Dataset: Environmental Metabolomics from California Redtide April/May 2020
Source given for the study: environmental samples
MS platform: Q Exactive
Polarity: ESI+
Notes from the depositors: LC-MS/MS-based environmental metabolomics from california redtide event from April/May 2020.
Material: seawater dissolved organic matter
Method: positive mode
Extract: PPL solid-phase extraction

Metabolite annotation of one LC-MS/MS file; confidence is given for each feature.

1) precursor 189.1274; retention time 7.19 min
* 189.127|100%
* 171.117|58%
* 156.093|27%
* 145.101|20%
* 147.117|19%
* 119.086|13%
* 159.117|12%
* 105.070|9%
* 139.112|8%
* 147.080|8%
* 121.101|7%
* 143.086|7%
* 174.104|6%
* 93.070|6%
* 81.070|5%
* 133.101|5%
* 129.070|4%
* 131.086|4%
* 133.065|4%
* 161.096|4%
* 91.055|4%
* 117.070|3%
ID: The ion is C13H17O+. May be an in-source fragment.
Fragment ions: m/z 81.070 C6H9+; m/z 91.055 C7H7+ (C6H10O lost); m/z 93.070 C7H9+ (C6H8O lost); m/z 105.070 C8H9+ (C5H8O lost); m/z 117.070 C9H9+ (C4H8O lost); m/z 119.086 C9H11+ (C4H6O lost); m/z 121.101 C9H13+ (C4H4O lost); m/z 129.070 C10H9+ (C3H8O lost); m/z 131.086 C10H11+ (C3H6O lost); m/z 133.065 C9H9O+ (C4H8 lost); m/z 133.101 C10H13+ (C3H4O lost); m/z 139.112 C9H15O+ (C4H2 lost); m/z 143.086 C11H11+ (C2H6O lost); m/z 145.101 C11H13+ (C2H4O lost); m/z 147.080 C10H11O+ (C3H6 lost); m/z 147.117 C11H15+ (C2H2O lost); m/z 156.093 C12H12+•; m/z 159.117 C12H15+ (CH2O lost); m/z 161.096 C11H13O+ (C2H4 lost); m/z 171.117 C13H15+ (H2O lost); m/z 174.104 C12H14O+•; m/z 189.127 C13H17O+ (precursor)

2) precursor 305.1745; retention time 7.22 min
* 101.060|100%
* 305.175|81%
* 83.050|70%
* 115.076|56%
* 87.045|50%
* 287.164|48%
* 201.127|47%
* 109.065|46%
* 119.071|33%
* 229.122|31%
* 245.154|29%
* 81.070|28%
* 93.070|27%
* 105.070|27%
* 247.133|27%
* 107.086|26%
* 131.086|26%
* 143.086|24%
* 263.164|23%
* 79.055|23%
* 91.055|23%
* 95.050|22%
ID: The ion is C18H25O4+.
Fragment ions: m/z 79.055 C6H7+; m/z 81.070 C6H9+; m/z 83.050 C5H7O+; m/z 87.045 C4H7O2+; m/z 91.055 C7H7+; m/z 93.070 C7H9+; m/z 95.050 C6H7O+; m/z 101.060 C5H9O2+; m/z 105.070 C8H9+; m/z 107.086 C8H11+; m/z 109.065 C7H9O+; m/z 115.076 C6H11O2+; m/z 119.071 C5H11O3+; m/z 131.086 C10H11+; m/z 143.086 C11H11+; m/z 201.127 C14H17O+; m/z 229.122 C15H17O2+ (C3H8O2 lost); m/z 245.154 C16H21O2+ (C2H4O2 lost); m/z 247.133 C15H19O3+ (C3H6O lost); m/z 263.164 C16H23O3+ (C2H2O lost); m/z 287.164 C18H23O3+ (H2O lost); m/z 305.175 C18H25O4+ (precursor)

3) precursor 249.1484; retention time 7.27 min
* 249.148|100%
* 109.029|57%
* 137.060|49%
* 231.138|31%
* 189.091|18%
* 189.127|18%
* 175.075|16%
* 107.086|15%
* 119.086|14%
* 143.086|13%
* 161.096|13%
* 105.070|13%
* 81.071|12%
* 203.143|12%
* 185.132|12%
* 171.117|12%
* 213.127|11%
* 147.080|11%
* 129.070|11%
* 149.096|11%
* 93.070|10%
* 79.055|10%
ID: The ion is C15H21O3+.
Fragment ions: m/z 79.055 C6H7+; m/z 81.071 C6H9+; m/z 93.070 C7H9+; m/z 105.070 C8H9+; m/z 107.086 C8H11+; m/z 109.029 C6H5O2+; m/z 119.086 C9H11+; m/z 129.070 C10H9+; m/z 137.060 C8H9O2+; m/z 143.086 C11H11+; m/z 147.080 C10H11O+; m/z 149.096 C10H13O+; m/z 161.096 C11H13O+ (C4H8O2 lost); m/z 171.117 C13H15+ (C2H6O3 lost); m/z 175.075 C11H11O2+ (C4H10O lost); m/z 185.132 C14H17+ (CH2O2 + H2O lost); m/z 189.091 C12H13O2+ (C3H8O lost); m/z 189.127 C13H17O+ (C2H4O2 lost); m/z 203.143 C14H19O+ (CH2O2 lost); m/z 213.127 C15H17O+ (2 H2O lost); m/z 231.138 C15H19O2+ (H2O lost); m/z 249.148 C15H21O3+ (precursor)

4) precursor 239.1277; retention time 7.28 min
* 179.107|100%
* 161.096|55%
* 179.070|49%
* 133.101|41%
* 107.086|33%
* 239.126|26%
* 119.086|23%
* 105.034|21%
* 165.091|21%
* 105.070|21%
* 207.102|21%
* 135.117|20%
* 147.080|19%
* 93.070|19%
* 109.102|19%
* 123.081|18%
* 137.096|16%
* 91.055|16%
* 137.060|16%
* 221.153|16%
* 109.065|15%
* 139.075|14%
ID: Ion C13H19O4+, likely [M+H]+ of C13H18O4; structure open.
Fragment ions: m/z 91.055 C7H7+; m/z 93.070 C7H9+; m/z 105.034 C7H5O+; m/z 105.070 C8H9+; m/z 107.086 C8H11+; m/z 109.065 C7H9O+; m/z 109.102 C8H13+; m/z 119.086 C9H11+; m/z 123.081 C8H11O+; m/z 133.101 C10H13+; m/z 135.117 C10H15+; m/z 137.060 C8H9O2+; m/z 137.096 C9H13O+; m/z 139.075 C8H11O2+; m/z 147.080 C10H11O+ (C3H8O3 lost); m/z 161.096 C11H13O+ (C2H6O3 lost); m/z 165.091 C10H13O2+ (C3H6O2 lost); m/z 179.070 C10H11O3+ (C3H8O lost); m/z 179.107 C11H15O2+ (C2H4O2 lost); m/z 207.102 C12H15O3+ (CH4O lost); m/z 239.126 C13H19O4+ (precursor)

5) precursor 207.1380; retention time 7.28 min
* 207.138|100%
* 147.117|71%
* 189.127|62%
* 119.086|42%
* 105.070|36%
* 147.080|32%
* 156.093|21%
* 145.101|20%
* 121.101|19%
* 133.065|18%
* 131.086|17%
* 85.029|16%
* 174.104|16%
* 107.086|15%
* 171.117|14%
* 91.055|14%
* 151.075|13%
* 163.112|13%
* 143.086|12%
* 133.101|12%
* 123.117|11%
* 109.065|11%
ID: Ion C13H19O2+, likely [M+H]+ of C13H18O2; structure open.
Fragment ions: m/z 85.029 C4H5O2+; m/z 91.055 C7H7+; m/z 105.070 C8H9+; m/z 107.086 C8H11+; m/z 109.065 C7H9O+ (C6H10O lost); m/z 119.086 C9H11+ (C4H8O2 lost); m/z 121.101 C9H13+ (C4H6O2 lost); m/z 123.117 C9H15+ (C4H4O2 lost); m/z 131.086 C10H11+ (C3H8O2 lost); m/z 133.065 C9H9O+ (C4H10O lost); m/z 133.101 C10H13+ (C3H6O2 lost); m/z 143.086 C11H11+ (C2H8O2 lost); m/z 145.101 C11H13+ (C2H6O2 lost); m/z 147.080 C10H11O+ (C3H8O lost); m/z 147.117 C11H15+ (C2H4O2 lost); m/z 151.075 C9H11O2+ (C4H8 lost); m/z 156.093 C12H12+•; m/z 163.112 C11H15O+ (C2H4O lost); m/z 171.117 C13H15+ (2 H2O lost); m/z 174.104 C12H14O+•; m/z 189.127 C13H17O+ (H2O lost); m/z 207.138 C13H19O2+ (precursor)

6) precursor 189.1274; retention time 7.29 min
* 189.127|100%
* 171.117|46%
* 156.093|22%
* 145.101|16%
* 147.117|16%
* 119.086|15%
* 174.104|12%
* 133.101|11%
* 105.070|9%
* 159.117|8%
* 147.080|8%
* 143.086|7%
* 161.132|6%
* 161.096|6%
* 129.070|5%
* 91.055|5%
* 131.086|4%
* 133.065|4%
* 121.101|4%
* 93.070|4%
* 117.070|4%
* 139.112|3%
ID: The ion is C13H17O+.
Fragment ions: m/z 91.055 C7H7+ (C6H10O lost); m/z 93.070 C7H9+ (C6H8O lost); m/z 105.070 C8H9+ (C5H8O lost); m/z 117.070 C9H9+ (C4H8O lost); m/z 119.086 C9H11+ (C4H6O lost); m/z 121.101 C9H13+ (C4H4O lost); m/z 129.070 C10H9+ (C3H8O lost); m/z 131.086 C10H11+ (C3H6O lost); m/z 133.065 C9H9O+ (C4H8 lost); m/z 133.101 C10H13+ (C3H4O lost); m/z 139.112 C9H15O+ (C4H2 lost); m/z 143.086 C11H11+ (C2H6O lost); m/z 145.101 C11H13+ (C2H4O lost); m/z 147.080 C10H11O+ (C3H6 lost); m/z 147.117 C11H15+ (C2H2O lost); m/z 156.093 C12H12+•; m/z 159.117 C12H15+ (CH2O lost); m/z 161.096 C11H13O+ (C2H4 lost); m/z 161.132 C12H17+ (CO lost); m/z 171.117 C13H15+ (H2O lost); m/z 174.104 C12H14O+•; m/z 189.127 C13H17O+ (precursor)

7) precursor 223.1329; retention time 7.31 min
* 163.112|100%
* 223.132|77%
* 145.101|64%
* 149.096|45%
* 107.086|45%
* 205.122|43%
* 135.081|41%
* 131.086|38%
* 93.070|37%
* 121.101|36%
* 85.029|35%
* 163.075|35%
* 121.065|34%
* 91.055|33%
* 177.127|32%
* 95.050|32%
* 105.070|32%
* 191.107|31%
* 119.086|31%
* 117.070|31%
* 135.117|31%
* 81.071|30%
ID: The ion is C13H19O3+.
Fragment ions: m/z 81.071 C6H9+; m/z 85.029 C4H5O2+; m/z 91.055 C7H7+; m/z 93.070 C7H9+; m/z 95.050 C6H7O+; m/z 105.070 C8H9+; m/z 107.086 C8H11+; m/z 117.070 C9H9+; m/z 119.086 C9H11+; m/z 121.065 C8H9O+; m/z 121.101 C9H13+; m/z 131.086 C10H11+ (C3H8O3 lost); m/z 135.081 C9H11O+ (C4H8O2 lost); m/z 135.117 C10H15+ (C3H4O3 lost); m/z 145.101 C11H13+ (C2H6O3 lost); m/z 149.096 C10H13O+ (C3H6O2 lost); m/z 163.075 C10H11O2+ (C3H8O lost); m/z 163.112 C11H15O+ (C2H4O2 lost); m/z 177.127 C12H17O+ (CH2O2 lost); m/z 191.107 C12H15O2+ (CH4O lost); m/z 205.122 C13H17O2+ (H2O lost); m/z 223.132 C13H19O3+ (precursor)

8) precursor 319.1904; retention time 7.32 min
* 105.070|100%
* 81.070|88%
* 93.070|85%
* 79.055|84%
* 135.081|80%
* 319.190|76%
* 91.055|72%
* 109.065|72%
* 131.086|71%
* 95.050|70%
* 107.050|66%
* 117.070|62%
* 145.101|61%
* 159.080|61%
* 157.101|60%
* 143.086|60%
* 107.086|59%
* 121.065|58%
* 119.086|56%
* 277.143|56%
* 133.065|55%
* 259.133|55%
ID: The ion is C19H27O4+.
Fragment ions: m/z 79.055 C6H7+; m/z 81.070 C6H9+; m/z 91.055 C7H7+; m/z 93.070 C7H9+; m/z 95.050 C6H7O+; m/z 105.070 C8H9+; m/z 107.050 C7H7O+; m/z 107.086 C8H11+; m/z 109.065 C7H9O+; m/z 117.070 C9H9+; m/z 119.086 C9H11+; m/z 121.065 C8H9O+; m/z 131.086 C10H11+; m/z 133.065 C9H9O+; m/z 135.081 C9H11O+; m/z 143.086 C11H11+; m/z 145.101 C11H13+; m/z 157.101 C12H13+; m/z 159.080 C11H11O+; m/z 259.133 C16H19O3+ (C3H8O lost); m/z 277.143 C16H21O4+ (C3H6 lost); m/z 319.190 C19H27O4+ (precursor)

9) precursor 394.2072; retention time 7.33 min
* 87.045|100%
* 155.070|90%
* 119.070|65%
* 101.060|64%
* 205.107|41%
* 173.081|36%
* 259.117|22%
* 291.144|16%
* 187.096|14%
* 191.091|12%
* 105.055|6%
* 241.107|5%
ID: Ion C17H32NO9+, likely [M+NH4]+ of C17H28O9; structure open. Likely class: Carboxylic acids and derivatives.
Fragment ions: m/z 87.045 C4H7O2+; m/z 101.060 C5H9O2+; m/z 105.055 C4H9O3+; m/z 119.070 C5H11O3+; m/z 155.070 C8H11O3+; m/z 173.081 C8H13O4+; m/z 187.096 C9H15O4+; m/z 191.091 C8H15O5+; m/z 205.107 C9H17O5+; m/z 259.117 C12H19O6+; m/z 291.144 C13H23O7+

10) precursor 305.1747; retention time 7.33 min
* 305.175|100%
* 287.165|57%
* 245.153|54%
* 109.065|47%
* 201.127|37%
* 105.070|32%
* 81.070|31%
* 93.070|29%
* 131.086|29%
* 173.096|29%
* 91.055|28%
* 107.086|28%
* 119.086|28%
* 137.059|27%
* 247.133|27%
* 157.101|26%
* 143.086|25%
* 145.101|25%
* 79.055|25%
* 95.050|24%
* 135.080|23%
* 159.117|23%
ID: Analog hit: Dihydroartemisinin | CC1CCC2C(C)C(O)OC3OC4(C)CCC1C32OO4 | [M+H-2H2O]+ | delta +56.0262 | +C3H4O. That gives C18H25O4+. The link is tentative.
Fragment ions: m/z 79.055 C6H7+; m/z 81.070 C6H9+; m/z 91.055 C7H7+; m/z 93.070 C7H9+; m/z 95.050 C6H7O+; m/z 105.070 C8H9+; m/z 107.086 C8H11+; m/z 109.065 C7H9O+; m/z 119.086 C9H11+; m/z 131.086 C10H11+; m/z 135.080 C9H11O+; m/z 143.086 C11H11+; m/z 145.101 C11H13+; m/z 157.101 C12H13+; m/z 173.096 C12H13O+; m/z 201.127 C14H17O+; m/z 245.153 C16H21O2+ (C2H4O2 lost); m/z 247.133 C15H19O3+ (C3H6O lost); m/z 287.165 C18H23O3+ (H2O lost); m/z 305.175 C18H25O4+ (precursor)

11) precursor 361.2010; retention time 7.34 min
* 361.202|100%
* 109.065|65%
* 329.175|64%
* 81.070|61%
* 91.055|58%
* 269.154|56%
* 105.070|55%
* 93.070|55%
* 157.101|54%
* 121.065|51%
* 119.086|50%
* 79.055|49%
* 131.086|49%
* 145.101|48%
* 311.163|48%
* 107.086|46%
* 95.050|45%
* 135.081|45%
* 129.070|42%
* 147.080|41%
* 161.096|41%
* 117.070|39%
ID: The ion is C21H29O5+.
Fragment ions: m/z 79.055 C6H7+; m/z 81.070 C6H9+; m/z 91.055 C7H7+; m/z 93.070 C7H9+; m/z 95.050 C6H7O+; m/z 105.070 C8H9+; m/z 107.086 C8H11+; m/z 109.065 C7H9O+; m/z 117.070 C9H9+; m/z 119.086 C9H11+; m/z 121.065 C8H9O+; m/z 129.070 C10H9+; m/z 131.086 C10H11+; m/z 135.081 C9H11O+; m/z 145.101 C11H13+; m/z 147.080 C10H11O+; m/z 157.101 C12H13+; m/z 161.096 C11H13O+; m/z 269.154 C18H21O2+ (C3H8O3 lost); m/z 329.175 C20H25O4+ (CH4O lost); m/z 361.202 C21H29O5+ (precursor)

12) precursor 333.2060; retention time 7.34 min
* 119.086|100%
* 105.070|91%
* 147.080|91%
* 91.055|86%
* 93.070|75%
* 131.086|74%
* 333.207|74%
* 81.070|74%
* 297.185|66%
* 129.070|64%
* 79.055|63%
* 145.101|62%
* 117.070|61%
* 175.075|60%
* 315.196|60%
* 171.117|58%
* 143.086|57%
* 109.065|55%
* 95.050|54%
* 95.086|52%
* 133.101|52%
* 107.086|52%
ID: The ion is C20H29O4+.
Fragment ions: m/z 79.055 C6H7+; m/z 81.070 C6H9+; m/z 91.055 C7H7+; m/z 93.070 C7H9+; m/z 95.050 C6H7O+; m/z 95.086 C7H11+; m/z 105.070 C8H9+; m/z 107.086 C8H11+; m/z 109.065 C7H9O+; m/z 117.070 C9H9+; m/z 119.086 C9H11+; m/z 129.070 C10H9+; m/z 131.086 C10H11+; m/z 133.101 C10H13+; m/z 143.086 C11H11+; m/z 145.101 C11H13+; m/z 147.080 C10H11O+; m/z 171.117 C13H15+; m/z 175.075 C11H11O2+; m/z 297.185 C20H25O2+ (2 H2O lost); m/z 315.196 C20H27O3+ (H2O lost); m/z 333.207 C20H29O4+ (precursor)
